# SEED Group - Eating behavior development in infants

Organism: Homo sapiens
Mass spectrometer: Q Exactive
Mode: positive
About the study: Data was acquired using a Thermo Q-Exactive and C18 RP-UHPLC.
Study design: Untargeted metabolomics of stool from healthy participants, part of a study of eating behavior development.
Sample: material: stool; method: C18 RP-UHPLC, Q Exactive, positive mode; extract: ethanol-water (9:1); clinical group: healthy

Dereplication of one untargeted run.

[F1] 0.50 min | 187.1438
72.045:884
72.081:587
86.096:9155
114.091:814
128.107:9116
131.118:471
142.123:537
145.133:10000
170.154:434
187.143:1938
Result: Putatively N-(5-acetamidopentyl)acetamide (C9H18N2O2, [M+H]+): CC(=O)NCCCCCNC(C)=O.
Fragment ions: 72.045: C3H6NO+; 72.081: C4H10N+; 86.096: C5H12N+; 114.091: C6H12NO+ (*CCCCNC(C)=O); 128.107: C7H14NO+ (*CCCCCNC(C)=O); 131.118: C6H15N2O+; 145.133: C7H17N2O+; 187.143: C9H19N2O2+ precursor

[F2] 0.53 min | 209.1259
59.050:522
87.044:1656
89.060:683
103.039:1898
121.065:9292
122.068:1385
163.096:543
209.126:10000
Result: C9H18N2O2, seen as [M+Na]+; assigned to N-(5-acetamidopentyl)acetamide, CC(=O)NCCCCCNC(C)=O. This ion alone may not settle the call. Estimated probability 0.93.
Fragment ions: 59.050: C3H7O+; 87.044: C4H7O2+; 121.065: C8H9O+; 209.126: C9H18N2NaO2+ precursor

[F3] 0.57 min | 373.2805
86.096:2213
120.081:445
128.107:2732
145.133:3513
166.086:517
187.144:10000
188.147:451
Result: Ion formula C18H37N4O4+; adduct and structure open. Class: Carboxylic acids and derivatives. Estimated probability 1.00.
Fragment ions: 86.096: C5H12N+; 120.081: C8H10N+; 128.107: C7H14NO+; 145.133: C7H17N2O+; 166.086: C9H12NO2+; 187.144: C9H19N2O2+

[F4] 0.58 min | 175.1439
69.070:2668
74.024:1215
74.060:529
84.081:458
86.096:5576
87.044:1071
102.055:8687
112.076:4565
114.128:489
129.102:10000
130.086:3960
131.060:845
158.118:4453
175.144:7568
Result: Ion formula C8H19N2O2+; adduct and structure open. Estimated probability 1.00.
Fragment ions: 69.070: C5H9+; 74.024: C2H4NO2+; 74.060: C3H8NO+; 84.081: C5H10N+; 86.096: C5H12N+; 87.044: C4H7O2+; 102.055: C4H8NO2+; 112.076: C6H10NO+; 114.128: C7H16N+; 129.102: C6H13N2O+; 130.086: C6H12NO2+; 158.118: C8H16NO2+; 175.144: C8H19N2O2+ precursor

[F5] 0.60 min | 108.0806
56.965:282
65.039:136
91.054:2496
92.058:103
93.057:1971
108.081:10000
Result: Likely formula C7H9N ([M+H]+, ion C7H10N+). Class: Benzene and substituted derivatives. Estimated probability 0.99.
Possible structures for C7H9N [M+H]+ (probability): 19% 4-Methylaniline, Cc1ccc(N)cc1; 15% o-Toluidine, Cc1ccccc1N; 66% not listed
Fragment ions: 65.039: C5H5+; 91.054: C7H7+; 93.057: C6H7N+•; 108.081: C7H10N+ precursor

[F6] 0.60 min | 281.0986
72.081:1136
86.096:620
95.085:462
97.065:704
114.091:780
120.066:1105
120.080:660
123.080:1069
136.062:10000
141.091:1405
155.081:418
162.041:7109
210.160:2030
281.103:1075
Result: Likely formula C10H12N6O4 ([M+H]+, ion C10H13N6O4+). Estimated probability 0.92.
Possible structures for C10H12N6O4 [M+H]+ (probability): 51% 3-hydroxy-2-(7H-purin-6-ylcarbamoylamino)butanoic acid, CC(O)C(NC(=O)Nc1ncnc2nc[nH]c12)C(=O)O; 49% not listed
Fragment ions: 72.081: C4H10N+; 97.065: C6H9O+; 120.066: C4H10NO3+; 136.062: C5H6N5+; 155.081: C7H11N2O2+; 162.041: C6H4N5O+

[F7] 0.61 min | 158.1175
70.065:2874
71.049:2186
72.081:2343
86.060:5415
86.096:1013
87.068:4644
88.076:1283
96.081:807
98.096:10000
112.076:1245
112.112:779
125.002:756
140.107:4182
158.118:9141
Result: Ion formula C8H16NO2+; adduct and structure open. Estimated probability 0.99.
Fragment ions: 70.065: C4H8N+; 71.049: C4H7O+; 72.081: C4H10N+; 86.060: C4H8NO+; 86.096: C5H12N+; 88.076: C4H10NO+; 96.081: C6H10N+; 98.096: C6H12N+; 112.076: C6H10NO+; 112.112: C7H14N+; 140.107: C8H14NO+; 158.118: C8H16NO2+ precursor

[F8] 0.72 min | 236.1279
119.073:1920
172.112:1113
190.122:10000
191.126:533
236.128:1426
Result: Likely formula C13H17NO3 ([M+H]+, ion C13H18NO3+). Class: Carboxylic acids and derivatives. Estimated probability 1.00.
Possible structures for C13H17NO3 [M+H]+ (probability): 19% CC(=O)C(C)NC(Cc1ccccc1)C(=O)O (in silico); 81% not listed
Fragment ions: 119.073: C8H9N+•; 172.112: C12H14N+; 190.122: C12H16NO+; 236.128: C13H18NO3+ precursor

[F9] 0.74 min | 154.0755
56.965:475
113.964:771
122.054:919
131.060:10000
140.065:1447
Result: No annotation.

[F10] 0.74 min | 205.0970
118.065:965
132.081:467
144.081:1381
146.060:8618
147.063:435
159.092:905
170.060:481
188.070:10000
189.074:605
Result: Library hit: Tryptophan; C11H12N2O2; [M+H]+; NC(Cc1c[nH]c2ccccc12)C(=O)O. The spectrum does not separate it from O=C(O)CNCc1c[nH]c2ccccc12.
Fragment ions: 118.065: C8H8N+; 132.081: C9H10N+; 144.081: C10H10N+; 146.060: C9H8NO+; 159.092: C10H11N2+; 170.060: C11H8NO+; 188.070: C11H10NO2+

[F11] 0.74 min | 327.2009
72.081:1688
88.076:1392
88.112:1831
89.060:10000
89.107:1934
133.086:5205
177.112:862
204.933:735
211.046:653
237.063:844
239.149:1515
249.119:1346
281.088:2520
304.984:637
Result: C14H30O8, seen as [M+H]+; assigned to heptaethylene glycol, OCCOCCOCCOCCOCCOCCOCCO. Class: Organooxygen compounds. Estimated probability 0.90.
Possible structures for C14H30O8 [M+H]+ (probability): 90% heptaethylene glycol, OCCOCCOCCOCCOCCOCCOCCO; 10% not listed
Fragment ions: 89.060: C4H9O2+ (*CCOCCO); 177.112: C8H17O4+ (*CCOCCOCCOCCO); 239.149: C10H23O6+ (*OCCOCCOCCOCCOCCO)

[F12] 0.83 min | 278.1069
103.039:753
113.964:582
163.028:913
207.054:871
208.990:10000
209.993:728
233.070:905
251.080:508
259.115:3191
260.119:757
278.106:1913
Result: No confident match or formula.

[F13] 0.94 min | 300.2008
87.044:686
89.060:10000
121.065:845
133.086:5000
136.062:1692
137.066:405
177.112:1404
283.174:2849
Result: C12H26O7, seen as [M+NH4]+; assigned to Hexaethylene glycol, OCCOCCOCCOCCOCCOCCO. Estimated probability 0.92.
Possible structures for C12H26O7 [M+NH4]+ (probability): 92% Hexaethylene glycol, OCCOCCOCCOCCOCCOCCO; 8% not listed
Fragment ions: 87.044: C4H7O2+; 89.060: C4H9O2+ (*CCOCCO); 121.065: C8H9O+; 283.174: C12H27O7+

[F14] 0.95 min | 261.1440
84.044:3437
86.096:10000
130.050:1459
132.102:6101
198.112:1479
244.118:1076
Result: Putatively gamma-Glutamylleucine (C11H20N2O5, [M+H]+): CC(C)CC(NC(=O)CCC(N)C(=O)O)C(=O)O No standard was run, so an isomer is possible.
Fragment ions: 84.044: C4H6NO+; 86.096: C5H12N+; 130.050: C5H8NO3+; 132.102: C6H14NO2+; 198.112: C10H16NO3+; 244.118: C11H18NO5+

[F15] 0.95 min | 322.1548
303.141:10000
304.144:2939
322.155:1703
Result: Unknown.

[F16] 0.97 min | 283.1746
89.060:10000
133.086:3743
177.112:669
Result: Level 2: Hexaethylene glycol | C12H26O7 | [M+H]+ | OCCOCCOCCOCCOCCOCCO Possibly an in-source product of F13.
Fragment ions: 89.060: C4H9O2+ (*CCOCCO); 177.112: C8H17O4+ (*CCOCCOCCOCCO)

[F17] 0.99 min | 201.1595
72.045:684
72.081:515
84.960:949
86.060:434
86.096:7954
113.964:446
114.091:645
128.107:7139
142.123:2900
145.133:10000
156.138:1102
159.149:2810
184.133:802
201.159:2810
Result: Ion formula C10H21N2O2+; adduct and structure open. Class: Carboxylic acids and derivatives. Estimated probability 1.00.
Fragment ions: 72.045: C3H6NO+; 72.081: C4H10N+; 86.060: C4H8NO+; 86.096: C5H12N+; 114.091: C6H12NO+; 128.107: C7H14NO+; 142.123: C8H16NO+; 145.133: C7H17N2O+; 156.138: C9H18NO+; 159.149: C8H19N2O+; 184.133: C10H18NO2+; 201.159: C10H21N2O2+ precursor

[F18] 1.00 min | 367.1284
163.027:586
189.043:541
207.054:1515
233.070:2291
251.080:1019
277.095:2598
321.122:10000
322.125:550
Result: No confident match or formula.

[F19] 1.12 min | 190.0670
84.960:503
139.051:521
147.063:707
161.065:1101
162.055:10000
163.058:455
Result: Not annotated.

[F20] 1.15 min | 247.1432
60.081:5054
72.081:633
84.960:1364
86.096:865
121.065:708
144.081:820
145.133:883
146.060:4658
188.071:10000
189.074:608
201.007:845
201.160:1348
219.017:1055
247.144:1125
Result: Level 3: C14H18N2O2 | [M+H]+ | Hypaphorine or isomer | C[N+](C)(C)C(Cc1c[nH]c2ccccc12)C(=O)[O-].
Fragment ions: 60.081: C3H10N+; 144.081: C10H10N+; 146.060: C9H8NO+; 188.071: C11H10NO2+; 247.144: C14H19N2O2+ precursor
